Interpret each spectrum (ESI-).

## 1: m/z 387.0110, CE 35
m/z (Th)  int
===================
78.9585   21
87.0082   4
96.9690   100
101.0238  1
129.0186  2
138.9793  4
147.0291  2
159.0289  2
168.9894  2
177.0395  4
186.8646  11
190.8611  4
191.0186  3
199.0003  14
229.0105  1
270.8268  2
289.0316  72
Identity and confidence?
Ion formula C7H17O14P2-; adduct and structure open. This ion alone may not settle the call. tR 1.1 min.
Peak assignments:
- 78.9585 O3P-
- 87.0082 C3H3O3-
- 96.9690 H2O4P-
- 138.9793 C2H4O5P-
- 177.0395 C6H9O6-
- 199.0003 C4H8O7P-
- 289.0316 C7H14O10P-

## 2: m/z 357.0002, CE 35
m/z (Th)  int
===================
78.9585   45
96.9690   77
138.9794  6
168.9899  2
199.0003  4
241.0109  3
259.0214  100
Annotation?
Ion formula C6H15O13P2-; adduct and structure open. tR 1.2 min.
Peak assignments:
- 78.9585 O3P-
- 96.9690 H2O4P-
- 138.9794 C2H4O5P-
- 259.0214 C6H12O9P-

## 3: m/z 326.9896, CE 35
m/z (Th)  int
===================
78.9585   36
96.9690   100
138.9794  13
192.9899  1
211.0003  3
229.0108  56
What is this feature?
Ion formula C5H13O12P2-; adduct and structure open. tR 1.2 min.
Peak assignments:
- 78.9585 O3P-
- 96.9690 H2O4P-
- 138.9794 C2H4O5P-
- 229.0108 C5H10O8P-

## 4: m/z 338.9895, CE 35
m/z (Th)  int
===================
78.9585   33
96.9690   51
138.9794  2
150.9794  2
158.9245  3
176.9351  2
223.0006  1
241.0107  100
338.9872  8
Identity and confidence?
Ion formula C6H13O12P2-; adduct and structure open. Likely class: Organooxygen compounds. tR 1.2 min.
Peak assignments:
- 78.9585 O3P-
- 96.9690 H2O4P-
- 241.0107 C6H10O8P-
- 338.9872 precursor

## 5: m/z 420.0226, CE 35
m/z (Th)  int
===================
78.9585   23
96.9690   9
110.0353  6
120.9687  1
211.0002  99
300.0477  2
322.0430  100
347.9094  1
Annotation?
Best formula C9H17N3O12P2 as [M-H]-; not identified further. tR 1.2 min.
Peak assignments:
- 78.9585 O3P-
- 96.9690 H2O4P-
- 110.0353 C4H4N3O-
- 211.0002 C5H8O7P-
- 322.0430 C9H13N3O8P-

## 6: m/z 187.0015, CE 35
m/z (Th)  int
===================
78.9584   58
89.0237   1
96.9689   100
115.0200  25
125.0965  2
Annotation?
C3H8O7P-; most likely C3H9O7P as [M-H]-. No structure assigned. Likely class: Organic phosphoric acids and derivatives. tR 1.3 min.
Structure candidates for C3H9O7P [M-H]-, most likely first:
- [(2R)-2,3,3-trihydroxypropyl] dihydrogen phosphate, O=P(O)(O)OCC(O)C(O)O, p=0.32
- 1,2,3-trihydroxypropyl dihydrogen phosphate, O=P(O)(O)OC(O)C(O)CO, p=0.11
- 2,2,3-trihydroxypropyl dihydrogen phosphate, O=P(O)(O)OCC(O)(O)CO, p=0.06
- CC(O)C(O)(O)OP(=O)(O)O (in silico), p=0.03
- something else, p=0.48
Peak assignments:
- 78.9584 O3P-
- 96.9689 H2O4P-

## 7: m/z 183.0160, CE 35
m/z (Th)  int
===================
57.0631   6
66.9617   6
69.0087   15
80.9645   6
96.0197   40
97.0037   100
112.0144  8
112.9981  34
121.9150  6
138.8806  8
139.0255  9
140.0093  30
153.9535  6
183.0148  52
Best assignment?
C5H3N4O4-; most likely C5H4N4O4 as [M-H]-. No structure assigned. tR 1.4 min.
Structure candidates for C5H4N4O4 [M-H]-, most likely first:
- 5-Hydroxyisourate, O=C1N=C(O)C2(O)NC(O)=NC2=N1, p=0.30
- 1,3,6,8-Tetraazaspiro[4.4]nonane-2,4,7,9-tetrone, O=C1NC(=O)C2(N1)NC(=O)NC2=O, p=0.16
- 1-hydroxy-7,9-dihydro-3H-purine-2,6,8-trione, O=c1[nH]c2[nH]c(=O)n(O)c(=O)c2[nH]1, p=0.09
- O=C1NC(=O)C23NC(=O)NC2(N1)O3, p=0.07
- 8,8-dihydroxy-3H-purine-2,6-dione, O=c1[nH]c(=O)c2c([nH]1)=NC(O)(O)N=2, p=0.06
- something else, p=0.32
Peak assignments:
- 69.0087 C2HN2O-
- 96.0197 C3H2N3O-
- 97.0037 C3HN2O2-
- 112.0144 C3H2N3O2-
- 112.9981 C3HN2O3-
- 139.0255 C4H3N4O2-
- 140.0093 C4H2N3O3-
- 183.0148 precursor

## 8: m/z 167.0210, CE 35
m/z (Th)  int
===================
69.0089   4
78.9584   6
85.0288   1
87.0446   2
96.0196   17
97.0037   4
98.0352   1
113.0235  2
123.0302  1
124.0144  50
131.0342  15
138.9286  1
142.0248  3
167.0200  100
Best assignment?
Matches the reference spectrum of Uric acid. Formula C5H4N4O3, ion [M-H]-, structure O=c1[nH]c(=O)c2[nH]c(=O)[nH]c2[nH]1. Regioisomers cannot be ruled out by MS2. Belongs to Imidazopyrimidines. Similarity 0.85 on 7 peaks. tR 1.5 min.
Peak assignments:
- 69.0089 C2HN2O-
- 96.0196 C3H2N3O-
- 97.0037 C3HN2O2-
- 123.0302 C4H3N4O-
- 124.0144 C4H2N3O2-
- 167.0200 precursor

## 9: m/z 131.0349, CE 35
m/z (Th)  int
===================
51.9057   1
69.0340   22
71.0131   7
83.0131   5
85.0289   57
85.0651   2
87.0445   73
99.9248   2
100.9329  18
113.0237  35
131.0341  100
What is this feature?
Ion formula C5H7O4-; adduct and structure open. Likely class: Fatty Acyls. tR 1.5 min.
Peak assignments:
- 69.0340 C4H5O-
- 71.0131 C3H3O2-
- 83.0131 C4H3O2-
- 85.0289 C4H5O2-
- 87.0445 C4H7O2-
- 113.0237 C5H5O3-
- 131.0341 precursor

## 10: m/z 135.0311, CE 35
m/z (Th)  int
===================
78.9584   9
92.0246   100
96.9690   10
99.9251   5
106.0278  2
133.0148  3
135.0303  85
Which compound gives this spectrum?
Ion formula C5H3N4O-; adduct and structure open. tR 1.5 min.
Peak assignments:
- 92.0246 C4H2N3-
- 135.0303 precursor

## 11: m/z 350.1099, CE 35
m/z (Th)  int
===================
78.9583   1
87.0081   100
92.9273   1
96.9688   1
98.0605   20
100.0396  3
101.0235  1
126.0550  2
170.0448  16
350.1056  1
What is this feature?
C13H20NO10-; most likely C13H21NO10 as [M-H]-. No structure assigned. Likely class: Organooxygen compounds. tR 1.6 min.
Structure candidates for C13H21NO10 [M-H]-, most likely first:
- N-Acetyl-9-O-acetylneuraminic acid, CC(=O)NC1C(O)CC(O)(C(=O)O)OC1C(O)C(O)COC(C)=O, p=0.47
- 7-O-Acetyl-N-acetylneuraminic acid, CC(=O)NC1C(O)CC(O)(C(=O)O)OC1C(OC(C)=O)C(O)CO, p=0.10
- CC(=O)NC(C(O)CC(=O)C(=O)O)C(O)C(O)C(O)COC(C)=O, p=0.05
- CC(=O)NC1C(O)CC(O)(C(=O)O)OC1C(O)C(CO)OC(C)=O, p=0.04
- CC(=O)NC1C(OC(C)=O)CC(O)(C(=O)O)OC1C(O)C(O)CO, p=0.03
- something else, p=0.31
Peak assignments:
- 87.0081 C3H3O3-
- 98.0605 C5H8NO-
- 170.0448 C7H8NO4-
- 350.1056 precursor

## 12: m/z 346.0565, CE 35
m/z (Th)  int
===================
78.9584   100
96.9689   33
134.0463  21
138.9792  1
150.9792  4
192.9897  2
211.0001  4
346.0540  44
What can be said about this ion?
adenosine 5'-monophosphate, C10H14N5O7P, [M-H]-, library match (level 2). SMILES Nc1ncnc2c1ncn2C1OC(COP(=O)(O)O)C(O)C1O Ambiguous: 3'-AMP (Nc1ncnc2c1ncn2C1OC(CO)C(OP(=O)(O)O)C1O) fits too. Compound class: Nucleosides, nucleotides, and analogues / Purine nucleotides. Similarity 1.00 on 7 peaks. tR 1.8 min.
Peak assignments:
- 78.9584 O3P-
- 96.9689 H2O4P-
- 134.0463 C5H4N5-
- 138.9792 C2H4O5P-
- 150.9792 C3H4O5P-
- 192.9897 C5H6O6P-
- 211.0001 C5H8O7P-
- 346.0540 precursor

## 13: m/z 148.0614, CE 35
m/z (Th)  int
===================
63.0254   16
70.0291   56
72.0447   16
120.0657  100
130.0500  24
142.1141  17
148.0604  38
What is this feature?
Best ion formula, uncertain: C5H10NO4-. tR 1.9 min.
Peak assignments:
- 70.0291 C3H4NO-
- 72.0447 C3H6NO-
- 120.0657 C4H10NO3-
- 130.0500 C5H8NO3-
- 148.0604 precursor

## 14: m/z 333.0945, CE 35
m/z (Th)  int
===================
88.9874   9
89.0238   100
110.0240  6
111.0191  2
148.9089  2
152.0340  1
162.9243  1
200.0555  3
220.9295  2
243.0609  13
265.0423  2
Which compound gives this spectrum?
C12H17N2O9-; most likely C12H18N2O9 as [M-H]-. No structure assigned. tR 2.1 min.
Peak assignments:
- 88.9874 C2HO4-
- 89.0238 C3H5O3-
- 110.0240 C5H4NO2-
- 243.0609 C9H11N2O6-

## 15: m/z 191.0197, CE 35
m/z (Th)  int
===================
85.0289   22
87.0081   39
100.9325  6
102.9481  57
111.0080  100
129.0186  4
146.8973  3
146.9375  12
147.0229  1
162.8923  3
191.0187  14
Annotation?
Level 2: Citric acid | C6H8O7 | [M-H]- | O=C(O)CC(O)(CC(=O)O)C(=O)O Regioisomers cannot be ruled out by MS2. Compound class: Carboxylic acids and derivatives. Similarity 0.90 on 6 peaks. tR 2.3 min.
Peak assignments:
- 85.0289 C4H5O2-
- 87.0081 C3H3O3-
- 111.0080 C5H3O3-
- 129.0186 C5H5O4-
- 191.0187 precursor

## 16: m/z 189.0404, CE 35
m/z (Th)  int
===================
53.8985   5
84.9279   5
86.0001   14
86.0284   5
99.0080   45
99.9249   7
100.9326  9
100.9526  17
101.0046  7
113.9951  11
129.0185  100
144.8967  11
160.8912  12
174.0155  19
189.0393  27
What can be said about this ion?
Ion formula C7H9O6-; adduct and structure open. tR 2.4 min.
Peak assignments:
- 99.0080 C4H3O3-
- 113.9951 C4H2O4-•
- 129.0185 C5H5O4-
- 174.0155 C6H6O6-•
- 189.0393 precursor

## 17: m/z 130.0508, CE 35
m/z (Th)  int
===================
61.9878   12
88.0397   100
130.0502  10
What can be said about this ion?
Ion formula C5H8NO3-; adduct and structure open. Likely class: Carboxylic acids and derivatives. tR 2.4 min.
Peak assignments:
- 88.0397 C3H6NO2-
- 130.0502 precursor

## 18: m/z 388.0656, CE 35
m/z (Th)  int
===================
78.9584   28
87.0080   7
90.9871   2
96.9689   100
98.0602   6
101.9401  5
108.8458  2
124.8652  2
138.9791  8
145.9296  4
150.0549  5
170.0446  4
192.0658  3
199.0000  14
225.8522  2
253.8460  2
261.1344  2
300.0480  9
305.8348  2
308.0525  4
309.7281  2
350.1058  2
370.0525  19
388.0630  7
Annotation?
Ion formula C11H19NO12P-; adduct and structure open. Likely class: Organooxygen compounds. tR 2.7 min.
Peak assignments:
- 78.9584 O3P-
- 87.0080 C3H3O3-
- 96.9689 H2O4P-
- 98.0602 C5H8NO-
- 138.9791 C2H4O5P-
- 150.0549 C8H8NO2-
- 170.0446 C7H8NO4-
- 199.0000 C4H8O7P-
- 300.0480 C8H15NO9P-
- 308.0525 C10H15NO8P-
- 370.0525 C11H17NO11P-
- 388.0630 precursor

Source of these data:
Organism or sample type: Homo sapiens
Acquired on: Thermo Fusion Tribrid Orbitrap
Material: colon biopsy
Clinical group: non-IBD control
Treatment: none (non-IBD control)
Run details: sample source: Biopsy; factor: Control; chromatography: Reversed phase; ACQUITY UPLC CSH C18 (100 x 1 mm, 1.7 um)
Data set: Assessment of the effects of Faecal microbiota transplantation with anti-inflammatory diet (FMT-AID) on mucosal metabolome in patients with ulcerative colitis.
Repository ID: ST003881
